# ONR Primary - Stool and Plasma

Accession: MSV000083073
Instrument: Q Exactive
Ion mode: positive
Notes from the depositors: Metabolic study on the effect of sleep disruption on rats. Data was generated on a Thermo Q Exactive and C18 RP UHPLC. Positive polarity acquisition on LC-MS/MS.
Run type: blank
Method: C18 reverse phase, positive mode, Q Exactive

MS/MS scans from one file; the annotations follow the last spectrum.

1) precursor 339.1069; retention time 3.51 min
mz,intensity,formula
81.034,3,
145.029,20,C9H5O2+
177.055,100,C10H9O3+
178.058,4,
321.098,3,
2) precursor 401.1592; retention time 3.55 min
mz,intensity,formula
95.050,18,C6H7O+
107.050,5,C7H7O+
123.044,19,C7H7O2+
131.086,6,C10H11+
140.047,7,
145.065,6,C10H9O+
151.039,16,C8H7O3+
153.054,6,C8H9O3+
155.070,8,C8H11O3+
159.080,18,C11H11O+
167.070,13,C9H11O3+
170.072,10,C12H10O+•
171.080,13,C12H11O+
173.060,7,C11H9O2+
175.075,6,C11H11O2+
177.055,7,C10H9O3+
183.065,70,C9H11O4+
187.075,24,C12H11O2+
198.068,7,
199.075,6,C13H11O2+
203.070,21,C12H11O3+
216.078,20,C13H12O3+•
217.086,53,C13H13O3+
218.093,59,C13H14O3+•
219.101,83,C13H15O3+
220.105,6,
231.102,100,C14H15O3+
232.107,9,
249.091,6,C17H13O2+
277.085,11,
305.081,9,C19H13O4+ (C3H12O3 lost)
307.096,7,
337.106,15,
341.138,5,C20H21O5+ (C2H4O2 lost)
369.131,19,
401.159,61,C22H25O7+ (precursor)
3) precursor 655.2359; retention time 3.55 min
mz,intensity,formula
50.913,3,
70.045,4,
205.047,100,C9H10NaO4+
216.776,4,
218.055,11,C10H11NaO4+•
231.064,4,C11H12NaO4+
232.071,20,C11H13NaO4+•
245.078,7,C12H14NaO4+
272.325,4,
298.771,4,
408.104,4,
415.136,19,C20H24NaO8+
429.151,23,
474.546,4,
517.164,4,
598.119,6,
655.235,10,C32H40NaO13+ (precursor)
4) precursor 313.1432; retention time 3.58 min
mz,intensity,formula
91.055,10,C7H7+
92.050,3,
95.050,5,C6H7O+
107.049,3,
108.045,7,
119.049,10,C8H7O+
129.070,8,C10H9+
137.060,40,C8H9O2+
138.063,4,
145.065,5,C10H9O+
151.075,100,C9H11O2+
152.078,4,
156.012,4,
156.077,18,
157.015,4,
157.065,10,C11H9O+
157.080,4,
158.007,7,
163.075,3,
174.068,4,
175.075,5,C11H11O2+
185.096,3,
189.091,54,C12H13O2+
190.095,4,
211.112,3,
220.085,4,
221.096,6,C16H13O+ (C3H8O3 lost)
249.090,7,
249.164,9,
252.111,6,
253.121,8,
267.174,12,
280.105,5,
281.115,5,
294.141,8,
313.143,21,C19H21O4+ (precursor)
5) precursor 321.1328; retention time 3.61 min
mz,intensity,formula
85.066,7,C5H9O+
105.070,5,C8H9+
107.086,9,C8H11+
109.101,5,C8H13+
131.085,5,C10H11+
135.080,6,C9H11O+
143.085,5,C11H11+
153.091,9,C9H13O2+
157.102,5,C12H13+
159.117,5,C12H15+
169.101,10,C13H13+
171.116,7,
173.133,22,C13H17+
175.076,8,C11H11O2+
175.111,5,C12H15O+
177.091,6,C11H13O2+
183.117,13,C14H15+
185.133,7,C14H17+
187.111,19,
191.071,7,C11H11O3+
201.127,17,C14H17O+
211.112,10,C15H15O+
213.127,10,C15H17O+
215.107,100,C14H15O2+
216.110,7,
219.065,23,C12H11O4+
229.122,40,C15H17O2+ (C2H4O4 lost)
230.126,5,
247.133,46,C15H19O3+ (C2H2O3 lost)
257.116,14,
259.133,5,
261.113,5,C15H17O4+ (C2H4O2 lost)
275.128,26,C16H19O4+ (CH2O2 lost)
303.122,8,C17H19O5+ (H2O lost)
303.156,4,
321.133,66,C17H21O6+ (precursor)
6) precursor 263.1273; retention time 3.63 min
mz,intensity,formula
69.071,5,C5H9+
81.070,7,C6H9+
91.055,6,C7H7+
93.070,5,C7H9+
95.086,6,C7H11+
105.070,10,C8H9+
107.050,7,C7H7O+
119.086,10,C9H11+
121.101,6,C9H13+
131.085,11,C10H11+
133.101,12,C10H13+
135.080,5,
143.085,10,C11H11+
145.101,13,C11H13+
147.080,7,C10H11O+
147.117,10,C11H15+
157.101,16,C12H13+
159.117,8,C12H15+
161.060,12,C10H9O2+
161.096,5,C11H13O+
161.133,9,C12H17+
171.117,28,C13H15+ (C2H4O4 lost)
173.132,14,C13H17+ (C2H2O4 lost)
175.075,6,
175.112,8,C12H15O+ (C3H4O3 lost)
185.097,7,C13H13O+ (C2H6O3 lost)
189.127,59,C13H17O+ (C2H2O3 lost)
199.112,30,C14H15O+ (CH2O2 + H2O lost)
203.106,10,
217.122,67,C14H17O2+ (CH2O2 lost)
217.159,12,
218.129,5,
235.133,20,C14H19O3+ (CO lost)
245.117,24,C15H17O3+ (H2O lost)
245.154,15,
263.127,100,C15H19O4+ (precursor)
7) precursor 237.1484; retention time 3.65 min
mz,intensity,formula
67.055,7,
71.050,6,
79.055,8,
81.071,18,C6H9+
93.070,20,C7H9+
95.086,9,C7H11+
97.065,7,
99.081,10,
105.070,13,C8H9+
107.050,9,
107.086,9,C8H11+
109.102,13,C8H13+
111.044,17,
111.081,6,
119.086,11,C9H11+
121.065,7,C8H9O+
121.101,80,C9H13+
131.086,8,C10H11+
135.081,7,C9H11O+
139.076,16,
145.101,6,C11H13+ (C3H8O3 lost)
147.117,6,C11H15+ (C3H6O3 lost)
151.075,8,
155.086,7,
157.101,23,C12H13+ (C2H8O3 lost)
159.117,59,C12H15+ (C2H6O3 lost)
163.075,11,C10H11O2+ (C4H10O lost)
167.071,9,
173.133,22,C13H17+ (CH2O2 + H2O lost)
183.117,24,C14H15+ (3 H2O lost)
191.143,21,C13H19O+ (CH2O2 lost)
201.127,37,C14H17O+ (2 H2O lost)
203.084,7,
219.102,6,
219.138,100,C14H19O2+ (H2O lost)
237.147,54,C14H21O3+ (precursor)
8) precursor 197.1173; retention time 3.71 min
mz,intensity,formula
55.055,28,C4H7+
56.966,11,
67.055,20,C5H7+
79.055,10,C6H7+
81.034,13,C5H5O+
81.070,27,C6H9+
83.050,8,C5H7O+
83.086,43,C6H11+
85.065,11,C5H9O+
91.055,64,C7H7+
93.070,19,C7H9+
95.050,9,C6H7O+
95.086,8,C7H11+
99.008,53,C4H3O3+ (C7H14 lost)
105.070,26,C8H9+ (C3H8O3 lost)
107.086,19,C8H11+ (C3H6O3 lost)
109.065,11,C7H9O+ (C4H8O2 lost)
109.102,10,C8H13+ (C3H4O3 lost)
117.070,6,C9H9+ (C2H8O3 lost)
119.086,7,C9H11+ (C2H6O3 lost)
121.065,11,C8H9O+ (C3H8O2 lost)
127.039,10,C6H7O3+ (C5H10 lost)
133.101,100,C10H13+ (CH2O2 + H2O lost)
134.105,6,
137.060,13,C8H9O2+ (C3H8O lost)
139.075,8,C8H11O2+ (C3H6O lost)
141.070,14,
151.112,46,C10H15O+ (CH2O2 lost)
155.085,16,
161.096,13,C11H13O+ (2 H2O lost)
169.100,8,
175.027,12,
179.106,21,C11H15O2+ (H2O lost)
182.109,8,
193.037,7,
197.117,22,C11H17O3+ (precursor)
9) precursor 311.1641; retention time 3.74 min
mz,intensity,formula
55.019,15,C3H3O+
67.055,13,C5H7+
69.071,12,C5H9+
79.055,15,C6H7+
81.070,26,C6H9+
83.050,10,C5H7O+
93.070,21,C7H9+
95.086,21,C7H11+
105.070,10,C8H9+
107.086,34,C8H11+
108.045,18,
109.065,11,C7H9O+
109.102,14,C8H13+
111.081,27,C7H11O+
113.060,11,C6H9O2+
119.086,11,C9H11+
121.102,10,C9H13+
123.081,13,C8H11O+
125.096,100,C8H13O+
131.086,10,C10H11+
137.060,10,C8H9O2+
147.117,11,C11H15+
149.096,11,C10H13O+
156.012,30,
156.077,47,
159.081,25,C11H11O+
163.112,10,C11H15O+
167.107,14,C10H15O2+
200.088,11,
214.086,11,
233.069,12,
265.158,41,
275.200,23,
279.101,12,
292.199,10,
293.211,33,
10) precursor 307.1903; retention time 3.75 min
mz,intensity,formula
71.050,4,
79.055,4,
81.071,4,C6H9+
93.071,5,C7H9+
95.086,4,C7H11+
99.045,6,C5H7O2+
105.070,4,
107.086,69,C8H11+
108.089,15,
113.096,6,C7H13O+
121.101,12,C9H13+
133.101,4,C10H13+
141.091,8,C8H13O2+
147.044,7,C9H7O2+
147.117,4,
149.096,15,C10H13O+
159.117,5,C12H15+
167.107,100,C10H15O2+
168.110,29,
175.112,9,C12H15O+
191.143,9,C13H19O+
192.147,4,
215.143,7,C15H19O+ (C3H8O3 lost)
216.146,6,
217.158,5,C15H21O+ (C3H6O3 lost)
218.162,4,
219.175,4,
243.173,4,
247.170,12,C16H23O2+ (C2H4O2 lost)
248.173,7,
261.185,16,C17H25O2+ (CH2O2 lost)
262.188,10,
289.180,22,C18H25O3+ (H2O lost)
290.183,15,
291.195,4,
307.190,34,C18H27O4+ (precursor)
11) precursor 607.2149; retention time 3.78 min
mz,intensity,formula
94.913,2,
175.037,2,
177.052,4,C8H10NaO3+
232.070,23,C11H13NaO4+•
257.077,2,
361.105,8,C20H18NaO5+
363.120,3,
365.103,3,C21H17O6+
377.100,6,C20H18NaO6+
379.113,5,
380.121,11,
381.130,5,
392.123,21,
393.130,4,
395.110,16,
410.133,68,C21H23NaO7+•
411.139,11,
450.542,3,
602.187,3,
607.215,100,C31H36NaO11+ (precursor)
12) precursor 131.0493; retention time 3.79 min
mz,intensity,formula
72.938,4,
91.055,6,
103.055,100,C8H7+ (CO lost)
104.058,5,
125.961,3,
131.049,42,C9H7O+ (precursor)

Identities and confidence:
1 (339.1069): Ion formula C16H19O8+; adduct and structure open.
2 (401.1592): Ion formula C22H25O7+; adduct and structure open.
Chance of each structure for C22H26O8 [M+H-H2O]+: 7% COc1cc2c(c(OC)c1O)C1c3c(cc(OC)c(O)c3OC)OCC(C2)C1CO; 5% syringaresinol, COc1cc(C2OCC3C(c4cc(OC)c(O)c(OC)c4)OCC23)cc(OC)c1O; 88% other
3 (655.2359): C32H40NaO13+; most likely C32H40O13 as [M+Na]+. No structure assigned.
Chance of each structure for C32H40O13 [M+Na]+: 8% COc1cc(C(O)C(CO)Oc2c(OC)cc(C(O)C(CO)Oc3c(OC)cc(C=CCO)cc3OC)cc2OC)ccc1O (in silico); 3% COc1cc(C(O)C(CO)Oc2c(OC)cc(C=CCO)cc2OC)ccc1OC(CO)C(O)c1cc(OC)c(O)c(OC)c1 (in silico); 89% other
4 (313.1432): Ion formula C19H21O4+; adduct and structure open.
5 (321.1328): Ion formula C17H21O6+; adduct and structure open.
6 (263.1273): Ion formula C15H19O4+; adduct and structure open.
7 (237.1484): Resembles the [M+H]+ spectrum of Haageanolide (C=C1C(=O)OC2C=C(C)CCC=C(C)C(O)CC12, m/z 249.1485); the precursor differs by -C. Likely C14H20O3, observed as [M+H]+. The link is tentative.
8 (197.1173): Ion formula C11H17O3+; adduct and structure open.
Chance of each structure for C11H16O3 [M+H]+: 25% Loliolide, CC1(C)CC(O)CC2(C)OC(=O)C=C12; 4% 1-oxacyclododec-9-ene-2,12-dione, O=C1CC=CCCCCCCC(=O)O1; 71% other
9 (311.1641): Ion formula C20H23O3+; adduct and structure open.
10 (307.1903): Ion formula probably C18H27O4+.
11 (607.2149): C31H36NaO11+; most likely C31H36O11 as [M+Na]+. No structure assigned. Class: 2-arylbenzofuran flavonoids.
Chance of each structure for C31H36O11 [M+Na]+: 47% buddlenol B, COc1cc(C(O)C(CO)Oc2c(OC)cc(C3Oc4c(OC)cc(C=CCO)cc4C3CO)cc2OC)ccc1O; 53% other
12 (131.0493): Ion formula C9H7O+; adduct and structure open.
